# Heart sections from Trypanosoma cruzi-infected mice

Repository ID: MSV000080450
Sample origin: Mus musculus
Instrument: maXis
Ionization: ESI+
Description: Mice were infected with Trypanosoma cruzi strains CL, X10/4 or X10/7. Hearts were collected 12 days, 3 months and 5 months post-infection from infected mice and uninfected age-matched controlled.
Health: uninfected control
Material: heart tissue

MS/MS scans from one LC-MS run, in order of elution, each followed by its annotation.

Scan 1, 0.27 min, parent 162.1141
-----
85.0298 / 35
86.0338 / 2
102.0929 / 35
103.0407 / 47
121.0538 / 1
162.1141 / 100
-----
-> Composition C7H16NO3+; not identified further. Class: Organonitrogen compounds.
Peaks: 85.0298 = C4H5O2+ (C3H11NO lost); 102.0929 = C5H12NO+ (C2H4O2 lost); 103.0407 = C4H7O3+ (C3H9N lost); 162.1141 = precursor

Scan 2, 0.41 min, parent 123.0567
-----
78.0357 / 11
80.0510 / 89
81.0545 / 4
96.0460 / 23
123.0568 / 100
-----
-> Composition C6H7N2O+; not identified further. Class: Pyridines and derivatives. May be an in-source fragment.
Peaks: 78.0357 = C5H4N+ (CH3NO lost); 80.0510 = C5H6N+ (HNCO lost); 96.0460 = C5H6NO+ (HCN lost); 123.0568 = precursor

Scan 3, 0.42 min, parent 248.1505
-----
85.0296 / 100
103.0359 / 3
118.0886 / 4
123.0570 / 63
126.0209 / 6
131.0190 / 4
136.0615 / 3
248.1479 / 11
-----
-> Level 3: CAR 4:0;O | C11H21NO5 | [M+H]+. The places of the oxygens and of any double bond are not determined.
Peaks: 85.0296 = C4H5O2+; 126.0209 = C5H4NO3+

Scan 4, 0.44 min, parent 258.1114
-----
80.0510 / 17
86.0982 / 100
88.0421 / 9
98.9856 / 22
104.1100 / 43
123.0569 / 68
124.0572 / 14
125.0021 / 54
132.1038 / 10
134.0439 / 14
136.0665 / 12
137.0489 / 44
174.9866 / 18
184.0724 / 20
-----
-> Composition C8H21NO6P+; not identified further.
Peaks: 80.0510 = C5H6N+; 86.0982 = C5H12N+; 98.9856 = H4O4P+; 125.0021 = C2H6O4P+; 132.1038 = C6H14NO2+

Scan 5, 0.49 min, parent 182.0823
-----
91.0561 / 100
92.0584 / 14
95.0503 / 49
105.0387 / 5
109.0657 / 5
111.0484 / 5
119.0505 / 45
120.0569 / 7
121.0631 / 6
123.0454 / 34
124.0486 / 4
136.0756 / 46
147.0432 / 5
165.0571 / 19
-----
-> Level 2: Tyrosine | C9H11NO3 | [M+H]+ | NC(Cc1ccc(O)cc1)C(=O)O Regioisomers cannot be ruled out by MS2. Compound class: Organic acids and derivatives / Carboxylic acids and derivatives.
Peaks: 91.0561 = C7H7+ benzyl/tropylium; 95.0503 = C6H7O+ (C3H5NO2 lost); 109.0657 = C7H9O+ (C2H3NO2 lost); 119.0505 = C8H7O+ (CH5NO2 lost); 123.0454 = C7H7O2+ (C2H5NO lost); 136.0756 = C8H10NO+ tyrosine immonium; 165.0571 = C9H9O3+ (NH3 lost)

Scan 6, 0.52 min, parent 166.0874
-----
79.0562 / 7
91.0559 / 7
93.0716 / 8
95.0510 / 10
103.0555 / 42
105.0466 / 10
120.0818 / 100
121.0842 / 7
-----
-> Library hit: Phenylalanine; C9H11NO2; [M+H]+; NC(Cc1ccccc1)C(=O)O. Stereochemistry is not determined. Compound class: Organic acids and derivatives / Carboxylic acids and derivatives.
Peaks: 79.0562 = C6H7+ (C3H5NO2 lost); 91.0559 = C7H7+ benzyl/tropylium; 93.0716 = C7H9+ (C2H3NO2 lost); 95.0510 = C6H7O+ (C3H5NO lost); 103.0555 = C8H7+ (CH5NO2 lost); 120.0818 = C8H10N+ phenylalanine immonium

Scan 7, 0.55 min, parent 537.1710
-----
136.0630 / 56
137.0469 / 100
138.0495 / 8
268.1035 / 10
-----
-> Composition C20H25N8O10+; not identified further. Class: Purine nucleosides.
Chance of each structure for C10H12N4O5 [2M+H]+: Inosine, O=c1nc[nH]c2c1ncn2C1OC(CO)C(O)C1O 0.30; none of these 0.70

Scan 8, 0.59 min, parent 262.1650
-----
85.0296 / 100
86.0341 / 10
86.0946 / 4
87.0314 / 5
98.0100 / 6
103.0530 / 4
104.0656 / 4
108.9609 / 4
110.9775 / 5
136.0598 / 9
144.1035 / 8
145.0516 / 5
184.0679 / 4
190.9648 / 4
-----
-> Fragments are those of a acylcarnitine. Mass fits CAR 5:0;O, C12H23NO5, as [M+H]+. The places of the oxygens and of any double bond are not determined.
Peaks: 85.0296 = C4H5O2+; 144.1035 = C7H14NO2+; 145.0516 = C6H9O4+

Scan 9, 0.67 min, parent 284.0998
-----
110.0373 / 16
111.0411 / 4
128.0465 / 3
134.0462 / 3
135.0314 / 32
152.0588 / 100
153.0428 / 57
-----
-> Ion C10H14N5O5+, likely [M+H]+ of C10H13N5O5; structure open. Class: Purine nucleosides.
Peaks: 152.0588 = C5H6N5O+; 153.0428 = C5H5N4O2+
Chance of each structure for C10H13N5O5 [M+H]+: Guanosine, Nc1nc2c(ncn2C2OC(CO)C(O)C2O)c(=O)[nH]1 0.42; none of these 0.58

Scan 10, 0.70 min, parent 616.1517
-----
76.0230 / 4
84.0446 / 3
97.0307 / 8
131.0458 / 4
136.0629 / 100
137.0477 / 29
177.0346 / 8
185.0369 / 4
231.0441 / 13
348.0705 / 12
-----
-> No confident match or formula.

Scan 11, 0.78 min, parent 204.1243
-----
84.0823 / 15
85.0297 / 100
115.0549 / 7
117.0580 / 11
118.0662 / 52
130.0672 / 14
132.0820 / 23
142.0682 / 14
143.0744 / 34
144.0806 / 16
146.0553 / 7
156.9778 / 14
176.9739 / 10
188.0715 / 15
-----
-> Composition C9H18NO4+; not identified further.
Peaks: 84.0823 = C5H10N+; 85.0297 = C4H5O2+; 115.0549 = C9H7+ (H11NO4 lost); 118.0662 = C8H8N+ (CH10O4 lost); 132.0820 = C9H10N+ (H8O4 lost)

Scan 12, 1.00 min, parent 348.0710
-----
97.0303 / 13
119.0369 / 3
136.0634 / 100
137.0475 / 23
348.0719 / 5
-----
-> [M+H]+, C10H14N5O7P, Nc1ncnc2c1ncn2C1OC(COP(=O)(O)O)C(O)C1O, adenosine 5'-monophosphate [level 2] No standard was run, so an isomer is possible. (Purine nucleotides).
Peaks: 97.0303 = C5H5O2+; 348.0719 = precursor

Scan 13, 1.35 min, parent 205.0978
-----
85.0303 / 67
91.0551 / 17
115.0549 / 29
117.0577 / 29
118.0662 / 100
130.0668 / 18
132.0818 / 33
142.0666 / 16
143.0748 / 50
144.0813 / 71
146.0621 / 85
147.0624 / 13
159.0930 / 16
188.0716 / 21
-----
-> Formula C11H12N2O2, ion [M+H]+. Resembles Tryptophan (NC(Cc1c[nH]c2ccccc12)C(=O)O) but not peak for peak; possibly an isomer. Class: Organoheterocyclic compounds > Indoles and derivatives.
Peaks: 91.0551 = C7H7+; 115.0549 = C9H7+ (C2H6N2O2 lost); 118.0662 = C8H8N+ (C3H5NO2 lost); 130.0668 = C9H8N+ (C2H5NO2 lost); 132.0818 = C9H10N+ (C2H3NO2 lost); 142.0666 = C10H8N+ (CH5NO2 lost); 144.0813 = C10H10N+ (CH3NO2 lost); 146.0621 = C9H8NO+ (C2H5NO lost); 159.0930 = C10H11N2+ (CH2O2 lost); 188.0716 = C11H10NO2+ (NH3 lost)

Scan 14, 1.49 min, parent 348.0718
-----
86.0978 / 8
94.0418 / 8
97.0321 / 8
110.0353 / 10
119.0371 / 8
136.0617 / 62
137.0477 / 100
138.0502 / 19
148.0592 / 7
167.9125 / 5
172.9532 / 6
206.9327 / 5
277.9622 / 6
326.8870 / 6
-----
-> [M+H]+ of C10H14N5O7P: adenosine 5'-monophosphate, Nc1ncnc2c1ncn2C1OC(COP(=O)(O)O)C(O)C1O, or an isomer much like it. Class: Purine nucleotides.
Peaks: 86.0978 = C5H12N+; 110.0353 = C4H4N3O+
Chance of each structure for C10H14N5O7P [M+H]+: adenosine 5'-monophosphate, Nc1ncnc2c1ncn2C1OC(COP(=O)(O)O)C(O)C1O 0.44; 3'-AMP, Nc1ncnc2c1ncn2C1OC(CO)C(OP(=O)(O)O)C1O 0.06; 2'-Adenylic acid, Nc1ncnc2c1ncn2C1OC(CO)C(O)C1OP(=O)(O)O 0.03; none of these 0.47

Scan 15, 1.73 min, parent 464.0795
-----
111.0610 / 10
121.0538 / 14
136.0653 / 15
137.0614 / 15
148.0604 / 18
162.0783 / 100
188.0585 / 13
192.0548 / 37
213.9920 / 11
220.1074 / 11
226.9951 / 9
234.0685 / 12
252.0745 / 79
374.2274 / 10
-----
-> N(6)-(1,2-dicarboxyethyl)-AMP, O=C(O)CC(Nc1ncnc2c1ncn2C1OC(COP(=O)(O)O)C(O)C1O)C(=O)O; C14H18N5O11P, [M+H]+. No standard was run.
Peaks: 213.9920 = C7H5NO5P+; 220.1074 = C6H14N5O4+
Chance of each structure for C14H18N5O11P [M+H]+: N(6)-(1,2-dicarboxyethyl)-AMP, O=C(O)CC(Nc1ncnc2c1ncn2C1OC(COP(=O)(O)O)C(O)C1O)C(=O)O 0.94; none of these 0.06

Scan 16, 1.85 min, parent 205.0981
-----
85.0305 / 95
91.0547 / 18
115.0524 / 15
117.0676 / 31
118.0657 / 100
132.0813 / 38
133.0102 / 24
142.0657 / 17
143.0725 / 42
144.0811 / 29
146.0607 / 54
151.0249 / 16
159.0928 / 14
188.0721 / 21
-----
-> Tentative: Tryptophan (C11H12N2O2, [M+H]+), NC(Cc1c[nH]c2ccccc12)C(=O)O, or a close isomer. Class: Organoheterocyclic compounds > Indoles and derivatives.
Peaks: 91.0547 = C7H7+; 115.0524 = C4H7N2O2+ (C7H6 lost); 117.0676 = C4H9N2O2+ (C7H4 lost); 118.0657 = C8H8N+ (C3H5NO2 lost); 132.0813 = C9H10N+ (C2H3NO2 lost); 142.0657 = C10H8N+ (CH5NO2 lost); 144.0811 = C10H10N+ (CH3NO2 lost); 146.0607 = C9H8NO+ (C2H5NO lost); 159.0928 = C10H11N2+ (CH2O2 lost); 188.0721 = C11H10NO2+ (NH3 lost)

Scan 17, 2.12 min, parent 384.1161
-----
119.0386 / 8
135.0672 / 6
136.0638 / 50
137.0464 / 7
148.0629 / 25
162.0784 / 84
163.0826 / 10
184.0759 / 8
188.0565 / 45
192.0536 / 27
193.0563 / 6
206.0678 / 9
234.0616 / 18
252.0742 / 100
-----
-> Neutral formula C14H17N5O8 ([M+H]+); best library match S-N6-succinyladenosine, SMILES O=C(O)CC(Nc1ncnc2c1ncn2C1OC(CO)C(O)C1O)C(=O)O. Compound class: Nucleosides, nucleotides, and analogues / Purine nucleosides.
Peaks: 136.0638 = C5H6N5+ protonated adenine; 234.0616 = C8H12NO7+

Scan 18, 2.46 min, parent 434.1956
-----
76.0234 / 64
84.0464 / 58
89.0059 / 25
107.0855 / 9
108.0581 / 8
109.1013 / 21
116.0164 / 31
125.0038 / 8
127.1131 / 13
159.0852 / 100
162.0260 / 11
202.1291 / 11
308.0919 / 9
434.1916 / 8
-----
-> Ion C18H32N3O7S+, likely [M+H]+ of C18H31N3O7S; structure open. Class: Carboxylic acids and derivatives.
Peaks: 76.0234 = C2H6NS+; 84.0464 = C4H6NO+; 89.0059 = C3H5OS+; 107.0855 = C8H11+; 109.1013 = C8H13+; 116.0164 = C4H6NOS+; 127.1131 = C8H15O+; 159.0852 = C8H15OS+; 202.1291 = C10H20NOS+; 308.0919 = C10H18N3O6S+
Chance of each structure for C18H31N3O7S [M+H]+: CCCCCC(=O)CCSCC(NC(=O)CCC(N)C(=O)O)C(=O)NCC(=O)O (in silico) 0.15; CCCCCC(CC=O)SCC(NC(=O)CCC(N)C(=O)O)C(=O)NCC(=O)O 0.11; none of these 0.74

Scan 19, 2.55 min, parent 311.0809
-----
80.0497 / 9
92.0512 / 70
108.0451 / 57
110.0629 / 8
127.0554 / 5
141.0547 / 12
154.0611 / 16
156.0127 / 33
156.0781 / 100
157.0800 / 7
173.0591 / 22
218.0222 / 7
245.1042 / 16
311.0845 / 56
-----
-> Neutral formula C12H14N4O4S ([M+H]+); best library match Sulfadimethoxine, SMILES N(c1cc(OC)nc(OC)n1)S(=O)(=O)c1ccc(N)cc1. Belongs to Benzenoids / Benzene and substituted derivatives.
Peaks: 80.0497 = C5H6N+; 92.0512 = C6H6N+; 108.0451 = C6H6NO+; 110.0629 = C6H8NO+; 127.0554 = C10H7+; 154.0611 = C6H8N3O2+; 156.0127 = C6H6NO2S+; 156.0781 = C6H10N3O2+; 173.0591 = C6H9N2O4+; 245.1042 = C12H13N4O2+ (H2O2S lost); 311.0845 = precursor

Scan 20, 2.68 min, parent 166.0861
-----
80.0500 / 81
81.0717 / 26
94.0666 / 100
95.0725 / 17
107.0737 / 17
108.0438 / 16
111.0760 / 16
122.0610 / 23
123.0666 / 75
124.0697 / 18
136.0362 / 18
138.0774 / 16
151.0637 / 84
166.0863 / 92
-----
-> Ion C9H12NO2+, likely [M+H]+ of C9H11NO2; structure open.
Peaks: 80.0500 = C5H6N+ (C4H6O2 lost); 81.0717 = C6H9+ (C3H3NO2 lost); 94.0666 = C6H8N+ (C3H4O2 lost); 108.0438 = C6H6NO+ (C3H6O lost); 122.0610 = C7H8NO+ (C2H4O lost); 166.0863 = precursor
Chance of each structure for C9H11NO2 [M+H]+: 4-methoxy-1,5,6,7-tetrahydrocyclopenta[b]pyridin-2-one, COc1cc(=O)[nH]c2c1CCC2 0.11; none of these 0.89

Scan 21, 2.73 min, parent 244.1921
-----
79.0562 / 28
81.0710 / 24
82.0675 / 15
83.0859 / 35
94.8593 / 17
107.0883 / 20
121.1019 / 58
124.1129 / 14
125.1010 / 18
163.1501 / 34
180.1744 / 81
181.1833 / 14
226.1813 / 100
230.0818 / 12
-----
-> Tentative: N-Undecanoylglycine (C13H25NO3, [M+H]+), CCCCCCCCCCC(=O)NCC(=O)O, or a close isomer. The spectrum does not place double bonds or branches. (Organic acids and derivatives / Carboxylic acids and derivatives).
Peaks: 81.0710 = C6H9+; 83.0859 = C6H11+; 107.0883 = C8H11+; 121.1019 = C9H13+; 163.1501 = C12H19+ (CH7NO3 lost); 180.1744 = C12H22N+ (CH2O2 + H2O lost); 226.1813 = C13H24NO2+ (H2O lost)

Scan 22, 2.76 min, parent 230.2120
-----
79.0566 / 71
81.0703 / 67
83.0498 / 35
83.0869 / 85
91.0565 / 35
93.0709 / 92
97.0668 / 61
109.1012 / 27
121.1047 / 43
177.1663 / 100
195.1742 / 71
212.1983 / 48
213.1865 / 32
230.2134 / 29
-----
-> Ion C13H28NO2+, likely [M+NH4]+ of C13H24O2; structure open.
Peaks: 79.0566 = C6H7+; 81.0703 = C6H9+; 83.0498 = C5H7O+; 83.0869 = C6H11+; 91.0565 = C7H7+; 93.0709 = C7H9+; 97.0668 = C6H9O+; 109.1012 = C8H13+; 177.1663 = C13H21+ (2 H2O + NH3 lost); 195.1742 = C13H23O+ (H2O + NH3 lost); 213.1865 = C13H25O2+ (NH3 lost); 230.2134 = precursor
Chance of each structure for C13H24O2 [M+NH4]+: delta-Tridecalactone, CCCCCCCCC1CCCC(=O)O1 0.07; 5-nonyloxolan-2-one, CCCCCCCCCC1CCC(=O)O1 0.04; none of these 0.89

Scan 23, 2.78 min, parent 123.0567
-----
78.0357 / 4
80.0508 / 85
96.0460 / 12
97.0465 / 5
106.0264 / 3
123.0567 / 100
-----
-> Nicotinamide, NC(=O)c1cccnc1; C6H6N2O, [M+H]+. No standard was run. Class: Pyridines and derivatives.
Peaks: 78.0357 = C5H4N+ (CH3NO lost); 80.0508 = C5H6N+ (HNCO lost); 96.0460 = C5H6NO+ (HCN lost); 123.0567 = precursor
Chance of each structure for C6H6N2O [M+H]+: Nicotinamide, NC(=O)c1cccnc1 0.90; none of these 0.10

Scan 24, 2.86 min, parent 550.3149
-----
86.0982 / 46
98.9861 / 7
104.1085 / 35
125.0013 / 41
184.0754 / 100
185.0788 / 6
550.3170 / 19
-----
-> Composition C26H49NO9P+; not identified further. Class: Glycerophospholipids.
Peaks: 86.0982 = C5H12N+; 98.9861 = H4O4P+; 104.1085 = C5H14NO+; 125.0013 = C2H6O4P+; 550.3170 = precursor

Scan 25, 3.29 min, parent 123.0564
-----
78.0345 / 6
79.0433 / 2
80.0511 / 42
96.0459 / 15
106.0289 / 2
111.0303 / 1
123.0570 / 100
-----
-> Nicotinamide, NC(=O)c1cccnc1; C6H6N2O, [M+H]+. No standard was run. Class: Pyridines and derivatives.
Peaks: 78.0345 = C5H4N+ (CH3NO lost); 80.0511 = C5H6N+ (HNCO lost); 96.0459 = C5H6NO+ (HCN lost); 106.0289 = C6H4NO+ (NH3 lost); 123.0570 = precursor
Chance of each structure for C6H6N2O [M+H]+: Nicotinamide, NC(=O)c1cccnc1 0.91; none of these 0.09

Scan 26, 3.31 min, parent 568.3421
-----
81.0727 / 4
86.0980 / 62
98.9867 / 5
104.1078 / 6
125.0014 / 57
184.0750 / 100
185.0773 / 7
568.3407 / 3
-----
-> Fragments are those of a lysophosphatidylcholine. Mass fits LPC 22:6, C30H50NO7P, as [M+H]+. Double-bond position and branching are not determined.
Peaks: 86.0980 = C5H12N+; 98.9867 = H4O4P+; 104.1078 = C5H14NO+; 125.0014 = C2H6O4P+; 184.0750 = C5H15NO4P+; 568.3407 = precursor

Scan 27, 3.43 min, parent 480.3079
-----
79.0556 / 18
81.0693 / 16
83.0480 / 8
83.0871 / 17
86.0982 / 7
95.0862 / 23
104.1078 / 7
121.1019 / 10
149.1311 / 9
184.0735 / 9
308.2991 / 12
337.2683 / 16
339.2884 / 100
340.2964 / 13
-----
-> Composition C23H47NO7P+; not identified further. Class: Glycerophospholipids.
Peaks: 79.0556 = C6H7+; 81.0693 = C6H9+; 83.0871 = C6H11+; 86.0982 = C5H12N+; 95.0862 = C7H11+; 104.1078 = C5H14NO+; 121.1019 = C9H13+; 184.0735 = C5H15NO4P+; 308.2991 = C20H38NO+

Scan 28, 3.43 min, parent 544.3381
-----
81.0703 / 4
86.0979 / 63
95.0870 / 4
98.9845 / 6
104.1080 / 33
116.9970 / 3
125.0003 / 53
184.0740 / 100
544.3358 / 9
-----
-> Level 3: LPC 20:4 | C28H50NO7P | [M+H]+. The chain is known only by its carbons and double bonds.
Peaks: 86.0979 = C5H12N+; 98.9845 = H4O4P+; 104.1080 = C5H14NO+; 125.0003 = C2H6O4P+; 184.0740 = C5H15NO4P+

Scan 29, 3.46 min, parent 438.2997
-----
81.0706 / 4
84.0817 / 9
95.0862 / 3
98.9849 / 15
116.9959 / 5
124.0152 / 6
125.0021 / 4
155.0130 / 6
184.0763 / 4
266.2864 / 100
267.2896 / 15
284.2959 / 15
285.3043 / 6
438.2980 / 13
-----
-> Tentative: LPE O-16:1 (C21H44NO6P, [M+H]+). Belongs to ether lysophosphatidylethanolamine.
Peaks: 81.0706 = C6H9+; 84.0817 = C5H10N+; 98.9849 = H4O4P+; 266.2864 = C18H36N+; 284.2959 = C18H38NO+; 438.2980 = precursor

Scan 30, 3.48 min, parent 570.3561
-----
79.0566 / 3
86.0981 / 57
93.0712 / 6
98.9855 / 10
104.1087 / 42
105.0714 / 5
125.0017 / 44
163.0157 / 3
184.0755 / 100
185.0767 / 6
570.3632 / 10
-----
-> lysophosphatidylcholine; LPC 22:5; C30H52NO7P; [M+H]+.
Peaks: 86.0981 = C5H12N+; 93.0712 = C7H9+; 98.9855 = H4O4P+; 104.1087 = C5H14NO+; 105.0714 = C8H9+; 125.0017 = C2H6O4P+; 570.3632 = precursor

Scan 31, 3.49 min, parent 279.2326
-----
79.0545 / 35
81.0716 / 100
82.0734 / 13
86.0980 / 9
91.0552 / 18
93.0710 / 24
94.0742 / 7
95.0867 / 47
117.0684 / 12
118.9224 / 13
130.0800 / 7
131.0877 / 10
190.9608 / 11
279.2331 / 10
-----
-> Composition C18H31O2+; not identified further.
Peaks: 79.0545 = C6H7+; 81.0716 = C6H9+; 91.0552 = C7H7+; 93.0710 = C7H9+; 95.0867 = C7H11+; 131.0877 = C10H11+; 279.2331 = precursor

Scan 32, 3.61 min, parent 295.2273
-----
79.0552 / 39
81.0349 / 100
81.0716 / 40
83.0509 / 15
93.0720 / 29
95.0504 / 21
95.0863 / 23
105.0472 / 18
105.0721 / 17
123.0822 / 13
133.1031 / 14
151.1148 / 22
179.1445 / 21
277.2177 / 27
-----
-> Best ion formula, uncertain: C18H31O3+.
Peaks: 79.0552 = C6H7+; 81.0349 = C5H5O+; 81.0716 = C6H9+; 83.0509 = C5H7O+; 93.0720 = C7H9+; 95.0504 = C6H7O+; 95.0863 = C7H11+; 105.0721 = C8H9+; 123.0822 = C8H11O+; 133.1031 = C10H13+; 151.1148 = C10H15O+; 179.1445 = C12H19O+; 277.2177 = C18H29O2+ (H2O lost)

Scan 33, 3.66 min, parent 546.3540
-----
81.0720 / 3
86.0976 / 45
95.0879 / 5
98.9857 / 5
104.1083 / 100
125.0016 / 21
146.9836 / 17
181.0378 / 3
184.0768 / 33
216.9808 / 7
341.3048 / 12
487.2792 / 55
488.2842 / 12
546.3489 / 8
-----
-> Level 3: C26H54NO7P | [M+Na]+ | LPC 18:0 or isomer. Belongs to lysophosphatidylcholine.
Peaks: 86.0976 = C5H12N+; 104.1083 = C5H14NO+; 146.9836 = C2H5NaO4P+; 341.3048 = C21H41O3+; 487.2792 = C23H45NaO7P+ (C3H9N lost)
